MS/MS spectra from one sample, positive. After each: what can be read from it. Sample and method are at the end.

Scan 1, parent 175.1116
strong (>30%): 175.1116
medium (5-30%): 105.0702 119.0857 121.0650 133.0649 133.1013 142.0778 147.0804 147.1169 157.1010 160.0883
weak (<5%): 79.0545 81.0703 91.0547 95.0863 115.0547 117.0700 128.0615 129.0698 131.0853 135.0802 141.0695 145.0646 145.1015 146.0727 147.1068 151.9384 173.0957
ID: The ion is C12H15O+. Estimated probability 1.00. Retention time: 618 s.
Assigned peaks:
  79.0545: C6H7+ (loss of C6H8O)
  81.0703: C6H9+ (loss of C6H6O)
  91.0547: C7H7+ (loss of C5H8O)
  95.0863: C7H11+ (loss of C5H4O)
  105.0702: C8H9+ (loss of C4H6O)
  115.0547: C9H7+ (loss of C3H8O)
  117.0700: C9H9+ (loss of C3H6O)
  119.0857: C9H11+ (loss of C3H4O)
  121.0650: C8H9O+ (loss of C4H6)
  129.0698: C10H9+ (loss of C2H6O)
  131.0853: C10H11+ (loss of C2H4O)
  133.0649: C9H9O+ (loss of C3H6)
  141.0695: C11H9+ (loss of CH6O)
  142.0778: C11H10+•
  145.0646: C10H9O+ (loss of C2H6)
  146.0727: C10H10O+•
  147.0804: C10H11O+ (loss of C2H4)
  147.1169: C11H15+ (loss of CO)
  157.1010: C12H13+ (loss of H2O)
  160.0883: C11H12O+•
  175.1116: precursor

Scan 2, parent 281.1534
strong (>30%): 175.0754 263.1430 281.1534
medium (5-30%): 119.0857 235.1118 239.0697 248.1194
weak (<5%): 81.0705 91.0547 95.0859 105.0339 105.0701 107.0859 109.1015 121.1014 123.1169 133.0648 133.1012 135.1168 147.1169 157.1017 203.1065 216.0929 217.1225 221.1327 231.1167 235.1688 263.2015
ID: C19H21O2+; most likely C19H20O2 as [M+H]+. No structure assigned. Estimated probability 0.80. Retention time: 618 s.
Assigned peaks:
  81.0705: C6H9+
  95.0859: C7H11+ (loss of C12H10O2)
  105.0339: C7H5O+ (loss of C12H16O)
  119.0857: C9H11+ (loss of C10H10O2)
  121.1014: C9H13+ (loss of C10H8O2)
  133.0648: C9H9O+ (loss of C10H12O)
  175.0754: C11H11O2+ (loss of C8H10)
  235.1118: C17H15O+ (loss of C2H6O)
  263.1430: C19H19O+ (loss of H2O)
  281.1534: precursor

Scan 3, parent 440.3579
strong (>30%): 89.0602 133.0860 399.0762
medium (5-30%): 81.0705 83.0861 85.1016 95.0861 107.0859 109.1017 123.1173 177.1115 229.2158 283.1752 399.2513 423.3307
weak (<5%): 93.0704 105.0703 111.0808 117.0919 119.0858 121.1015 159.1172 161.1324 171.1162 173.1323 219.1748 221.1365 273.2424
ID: C22H50NO7+; most likely C22H46O7 as [M+NH4]+. No structure assigned. Likely class: Organooxygen compounds. Estimated probability 0.95. Retention time: 618 s.
Candidates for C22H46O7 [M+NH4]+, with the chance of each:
  CCCCCCCCCCOCCOCCOCCOCCOCCOCCO (52%)
  none of these (48%)
Assigned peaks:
  81.0705: C6H9+
  83.0861: C6H11+
  85.1016: C6H13+
  89.0602: C4H9O2+
  93.0704: C7H9+
  95.0861: C7H11+
  105.0703: C8H9+
  107.0859: C8H11+
  109.1017: C8H13+
  119.0858: C9H11+
  123.1173: C9H15+
  161.1324: C12H17+
  283.1752: C12H27O7+ (loss of C10H23N)

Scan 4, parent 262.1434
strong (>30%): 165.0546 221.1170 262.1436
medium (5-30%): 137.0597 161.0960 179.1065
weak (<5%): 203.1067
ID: The ion is C15H20NO3+. Estimated probability 0.99. Retention time: 620 s.
Assigned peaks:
  137.0597: C8H9O2+ (loss of C7H11NO)
  161.0960: C11H13O+ (loss of C4H7NO2)
  165.0546: C9H9O3+ (loss of C6H11N)
  179.1065: C11H15O2+ (loss of C4H5NO)
  221.1170: C13H17O3+ (loss of C2H3N)
  262.1436: precursor

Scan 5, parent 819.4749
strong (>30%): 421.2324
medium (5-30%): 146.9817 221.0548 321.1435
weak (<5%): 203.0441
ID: The ion is C36H78NaO14P2+. Likely class: Organic phosphoric acids and derivatives. Estimated probability 0.99. Retention time: 621 s.
Assigned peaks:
  221.0548: C6H15NaO5P+
  321.1435: C12H27NaO6P+
  421.2324: C18H39NaO7P+

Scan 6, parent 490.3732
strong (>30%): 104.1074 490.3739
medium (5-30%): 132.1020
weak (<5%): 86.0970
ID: The ion is C26H52NO7+. Estimated probability 0.99. Retention time: 623 s.
Assigned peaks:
  86.0970: C5H12N+
  104.1074: C5H14NO+
  132.1020: C6H14NO2+
  490.3739: precursor

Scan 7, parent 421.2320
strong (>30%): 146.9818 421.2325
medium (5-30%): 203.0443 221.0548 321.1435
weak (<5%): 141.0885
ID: The ion is C18H39NaO7P+. Likely class: Organic phosphoric acids and derivatives. Estimated probability 1.00. Retention time: 624 s.
Assigned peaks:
  141.0885: C6H14NaO2+
  146.9818: C2H5NaO4P+
  203.0443: C6H13NaO4P+
  221.0548: C6H15NaO5P+
  321.1435: C12H27NaO6P+ (loss of C6H12O)
  421.2325: precursor

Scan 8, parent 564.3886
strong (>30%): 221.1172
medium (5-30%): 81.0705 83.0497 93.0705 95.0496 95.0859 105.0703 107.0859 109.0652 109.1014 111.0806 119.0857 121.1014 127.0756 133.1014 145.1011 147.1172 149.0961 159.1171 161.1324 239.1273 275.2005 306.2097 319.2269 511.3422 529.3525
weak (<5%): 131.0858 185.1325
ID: C32H54NO7+; most likely C32H50O7 as [M+NH4]+. No structure assigned. Estimated probability 0.99. Retention time: 634 s.
Assigned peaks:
  81.0705: C6H9+
  83.0497: C5H7O+
  93.0705: C7H9+
  95.0496: C6H7O+
  95.0859: C7H11+
  105.0703: C8H9+
  107.0859: C8H11+
  109.0652: C7H9O+
  109.1014: C8H13+
  111.0806: C7H11O+
  119.0857: C9H11+
  121.1014: C9H13+
  127.0756: C7H11O2+
  131.0858: C10H11+
  147.1172: C11H15+
  149.0961: C10H13O+
  159.1171: C12H15+
  161.1324: C12H17+
  185.1325: C14H17+
  221.1172: C13H17O3+
  275.2005: C18H27O2+
  319.2269: C20H31O3+
  511.3422: C32H47O5+ (loss of 2 H2O + NH3)
  529.3525: C32H49O6+ (loss of H2O + NH3)

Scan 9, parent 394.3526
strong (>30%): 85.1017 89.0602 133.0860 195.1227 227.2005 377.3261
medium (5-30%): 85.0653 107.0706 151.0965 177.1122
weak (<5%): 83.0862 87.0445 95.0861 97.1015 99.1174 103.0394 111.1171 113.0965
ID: C21H48NO5+; most likely C21H44O5 as [M+NH4]+. No structure assigned. Likely class: Organooxygen compounds. Estimated probability 0.92. Retention time: 649 s.
Candidates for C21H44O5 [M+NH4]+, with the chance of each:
  2-[2-[2-(2-tridecoxyethoxy)ethoxy]ethoxy]ethanol, CCCCCCCCCCCCCOCCOCCOCCOCCO (13%)
  2-[2-[2-(2-tridecan-7-yloxyethoxy)ethoxy]ethoxy]ethanol, CCCCCCC(CCCCCC)OCCOCCOCCOCCO (6%)
  CCCCCCCCCCCC(C)OCCOCCOCCOCCO (in silico) (4%)
  none of these (77%)
Assigned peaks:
  85.0653: C5H9O+
  85.1017: C6H13+
  107.0706: C4H11O3+
  113.0965: C7H13O+
  151.0965: C6H15O4+
  195.1227: C8H19O5+ (loss of C13H29N)
  377.3261: C21H45O5+ (loss of NH3)

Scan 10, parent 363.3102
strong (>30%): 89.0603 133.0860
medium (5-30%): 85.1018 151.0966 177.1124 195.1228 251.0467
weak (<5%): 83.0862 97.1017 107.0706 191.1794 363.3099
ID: The ion is C20H43O5+. Likely class: Organooxygen compounds. Estimated probability 1.00. Retention time: 650 s.
Assigned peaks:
  85.1018: C6H13+
  107.0706: C4H11O3+
  151.0966: C6H15O4+
  191.1794: C14H23+ (loss of C6H20O5)
  195.1228: C8H19O5+ (loss of C12H24)
  363.3099: precursor

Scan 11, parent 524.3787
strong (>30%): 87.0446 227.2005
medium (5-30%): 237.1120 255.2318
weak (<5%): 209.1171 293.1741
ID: C26H54NO9+; most likely C26H50O9 as [M+NH4]+. No structure assigned. Estimated probability 0.97. Retention time: 652 s.
Candidates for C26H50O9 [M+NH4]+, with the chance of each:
  CCCCCCCCCCCC(=O)OCCOCCOCCOCCOCCOCCC(=O)OC (18%)
  CCCCCCCCCCCC(=O)OCCOCCOCCOCCOCCOCCOC(C)=O (15%)
  none of these (67%)
Assigned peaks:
  87.0446: C4H7O2+
  227.2005: C14H27O2+
  237.1120: C13H17O4+
  255.2318: C16H31O2+

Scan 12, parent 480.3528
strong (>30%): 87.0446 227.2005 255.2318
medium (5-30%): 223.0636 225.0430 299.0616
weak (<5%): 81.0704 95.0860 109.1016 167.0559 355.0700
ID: C24H50NO8+; most likely C24H46O8 as [M+NH4]+. No structure assigned. Estimated probability 0.93. Retention time: 654 s.
Candidates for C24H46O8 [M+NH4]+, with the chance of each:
  CCCCCCCCCCCC(=O)OCCOCCOCCOCCOCCOC(C)=O (44%)
  CCCCCCCCCCCC(=O)OCCOCCOCCOCCOCCC(=O)OC (15%)
  CCCCCCCCCCCCCC(=O)OCCOCCOCCOCCOCC(=O)O (in silico) (3%)
  none of these (38%)
Assigned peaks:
  87.0446: C4H7O2+
  227.2005: C14H27O2+
  255.2318: C16H31O2+

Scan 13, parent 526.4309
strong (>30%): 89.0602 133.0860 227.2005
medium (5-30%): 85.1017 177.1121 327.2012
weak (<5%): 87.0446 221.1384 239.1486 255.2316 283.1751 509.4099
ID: C27H60NO8+; most likely C27H56O8 as [M+NH4]+. No structure assigned. Likely class: Organooxygen compounds. Estimated probability 0.95. Retention time: 657 s.
Candidates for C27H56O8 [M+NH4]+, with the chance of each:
  CCCCCCCCCCCCCOCCOCCOCCOCCOCCOCCOCCO (45%)
  CC(C)CCCCCCCCCCOCCOCCOCCOCCOCCOCCOCCO (6%)
  none of these (49%)
Assigned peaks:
  85.1017: C6H13+
  227.2005: C14H27O2+
  327.2012: C14H31O8+ (loss of C13H29N)

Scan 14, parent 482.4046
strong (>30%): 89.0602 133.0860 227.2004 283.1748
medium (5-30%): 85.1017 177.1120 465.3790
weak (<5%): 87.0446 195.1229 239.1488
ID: C25H56NO7+; most likely C25H52O7 as [M+NH4]+. No structure assigned. Likely class: Organooxygen compounds. Estimated probability 0.96. Retention time: 660 s.
Candidates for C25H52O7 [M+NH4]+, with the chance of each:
  CCCCCCCCCCCCCOCCOCCOCCOCCOCCOCCO (30%)
  CC(C)CCCCCCCCCCOCCOCCOCCOCCOCCOCCO (9%)
  none of these (61%)
Assigned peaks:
  85.1017: C6H13+
  227.2004: C14H27O2+
  465.3790: C25H53O7+ (loss of NH3)

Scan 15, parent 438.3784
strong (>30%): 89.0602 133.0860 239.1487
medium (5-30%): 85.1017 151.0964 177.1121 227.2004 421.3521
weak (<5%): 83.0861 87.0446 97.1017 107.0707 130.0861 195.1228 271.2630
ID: C23H52NO6+; most likely C23H48O6 as [M+NH4]+. No structure assigned. Likely class: Organooxygen compounds. Estimated probability 0.94. Retention time: 663 s.
Candidates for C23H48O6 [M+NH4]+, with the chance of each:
  2-[2-[2-[2-(2-tridecoxyethoxy)ethoxy]ethoxy]ethoxy]ethanol, CCCCCCCCCCCCCOCCOCCOCCOCCOCCO (45%)
  none of these (55%)
Assigned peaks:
  85.1017: C6H13+
  151.0964: C6H15O4+
  195.1228: C8H19O5+
  227.2004: C14H27O2+
  239.1487: C10H23O6+ (loss of C13H29N)
  421.3521: C23H49O6+ (loss of NH3)

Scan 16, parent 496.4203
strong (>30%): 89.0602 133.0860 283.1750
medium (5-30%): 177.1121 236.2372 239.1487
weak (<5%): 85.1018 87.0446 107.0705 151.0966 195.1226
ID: C26H58NO7+; most likely C26H54O7 as [M+NH4]+. No structure assigned. Likely class: Organooxygen compounds. Estimated probability 0.91. Retention time: 670 s.
Candidates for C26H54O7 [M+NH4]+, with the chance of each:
  3,6,9,12,15,18-Hexaoxadotriacontan-1-ol, CCCCCCCCCCCCCCOCCOCCOCCOCCOCCOCCO (30%)
  CCCCCCCCCCCCC(C)OCCOCCOCCOCCOCCOCCO (in silico) (7%)
  none of these (63%)
Assigned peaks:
  195.1226: C8H19O5+
  236.2372: C16H30N+
  239.1487: C10H23O6+
  283.1750: C12H27O7+

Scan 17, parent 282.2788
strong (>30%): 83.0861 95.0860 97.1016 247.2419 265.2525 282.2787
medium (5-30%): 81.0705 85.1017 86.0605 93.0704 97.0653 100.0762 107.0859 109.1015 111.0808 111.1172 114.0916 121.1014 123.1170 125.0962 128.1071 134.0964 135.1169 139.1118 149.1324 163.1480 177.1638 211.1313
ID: The ion is C18H36NO+. Likely class: Fatty Acyls. May be an in-source fragment. Estimated probability 1.00. Retention time: 671 s.
Assigned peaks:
  81.0705: C6H9+
  83.0861: C6H11+ (loss of C12H25NO)
  85.1017: C6H13+ (loss of C12H23NO)
  86.0605: C4H8NO+ (loss of C14H28)
  93.0704: C7H9+ (loss of C11H27NO)
  95.0860: C7H11+ (loss of C11H25NO)
  97.0653: C6H9O+ (loss of C12H27N)
  97.1016: C7H13+ (loss of C11H23NO)
  100.0762: C5H10NO+ (loss of C13H26)
  107.0859: C8H11+ (loss of C10H25NO)
  109.1015: C8H13+ (loss of C10H23NO)
  111.0808: C7H11O+ (loss of C11H25N)
  111.1172: C8H15+ (loss of C10H21NO)
  114.0916: C6H12NO+ (loss of C12H24)
  121.1014: C9H13+ (loss of C9H23NO)
  123.1170: C9H15+ (loss of C9H21NO)
  125.0962: C8H13O+ (loss of C10H23N)
  128.1071: C7H14NO+ (loss of C11H22)
  135.1169: C10H15+ (loss of C8H21NO)
  139.1118: C9H15O+ (loss of C9H21N)
  149.1324: C11H17+ (loss of C7H19NO)
  247.2419: C18H31+ (loss of H2O + NH3)
  265.2525: C18H33O+ (loss of NH3)
  282.2787: precursor

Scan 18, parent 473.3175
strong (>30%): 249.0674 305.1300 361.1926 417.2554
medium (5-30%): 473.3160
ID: C29H46O3P+; most likely C29H45O3P as [M+H]+. No structure assigned. Likely class: Benzene and substituted derivatives. Estimated probability 0.93. Retention time: 704 s.
Candidates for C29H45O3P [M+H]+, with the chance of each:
  CC(C)(C)c1ccc(OP(C)(=O)Oc2ccc(C(C)(C)C)cc2C(C)(C)C)c(C(C)(C)C)c1 (25%)
  bis(2,4-ditert-butylphenyl) methyl phosphite, COP(Oc1ccc(C(C)(C)C)cc1C(C)(C)C)Oc1ccc(C(C)(C)C)cc1C(C)(C)C (14%)
  Cc1cc(C(C)(C)C)c(OP(O)Oc2ccc(C(C)(C)C)cc2C(C)(C)C)c(C(C)(C)C)c1 (11%)
  none of these (50%)
Assigned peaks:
  249.0674: C13H14O3P+
  305.1300: C17H22O3P+ (loss of C12H24)
  361.1926: C21H30O3P+ (loss of C8H16)
  417.2554: C25H38O3P+ (loss of C4H8)
  473.3160: precursor

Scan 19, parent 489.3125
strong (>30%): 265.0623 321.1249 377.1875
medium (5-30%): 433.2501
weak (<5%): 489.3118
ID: The ion is C29H46O4P+. Likely class: Organic phosphoric acids and derivatives. Estimated probability 0.99. Retention time: 708 s.
Assigned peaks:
  265.0623: C13H14O4P+
  321.1249: C17H22O4P+ (loss of C12H24)
  377.1875: C21H30O4P+ (loss of C8H16)
  433.2501: C25H38O4P+ (loss of C4H8)
  489.3118: precursor

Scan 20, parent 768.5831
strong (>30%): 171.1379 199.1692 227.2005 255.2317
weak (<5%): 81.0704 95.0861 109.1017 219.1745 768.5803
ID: C40H82NO12+; most likely C40H78O12 as [M+NH4]+. No structure assigned. Likely class: Glycerolipids. Estimated probability 0.98. Retention time: 720 s.
Candidates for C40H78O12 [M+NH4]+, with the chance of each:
  CCCCCCCCCCCC(=O)OCCOCCOCCOCCOCCOCCOCCOCCOCCOC(=O)CCCCCCCCC (44%)
  CCCCCCCCCCCCCC(=O)OCCOCCOCCOCCOCCOCCOCCOCCOCCOC(=O)CCCCCCC (in silico) (8%)
  none of these (48%)
Assigned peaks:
  171.1379: C10H19O2+
  199.1692: C12H23O2+
  219.1745: C15H23O+
  227.2005: C14H27O2+
  255.2317: C16H31O2+
  768.5803: precursor

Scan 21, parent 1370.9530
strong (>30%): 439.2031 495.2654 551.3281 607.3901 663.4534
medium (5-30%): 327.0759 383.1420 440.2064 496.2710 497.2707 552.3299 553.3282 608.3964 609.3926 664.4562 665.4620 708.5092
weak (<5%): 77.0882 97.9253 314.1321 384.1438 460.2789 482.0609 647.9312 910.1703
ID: Unassigned. Retention time: 728 s.

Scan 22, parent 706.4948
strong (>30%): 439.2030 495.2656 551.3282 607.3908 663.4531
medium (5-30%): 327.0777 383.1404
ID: Unassigned. Retention time: 733 s.

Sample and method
Source given for the study: environmental samples
MS platform: Q Exactive
Preparation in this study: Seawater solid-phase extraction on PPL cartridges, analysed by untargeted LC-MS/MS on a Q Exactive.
Run details: extract: PPL solid-phase extraction; material: coastal sea water DOM
Data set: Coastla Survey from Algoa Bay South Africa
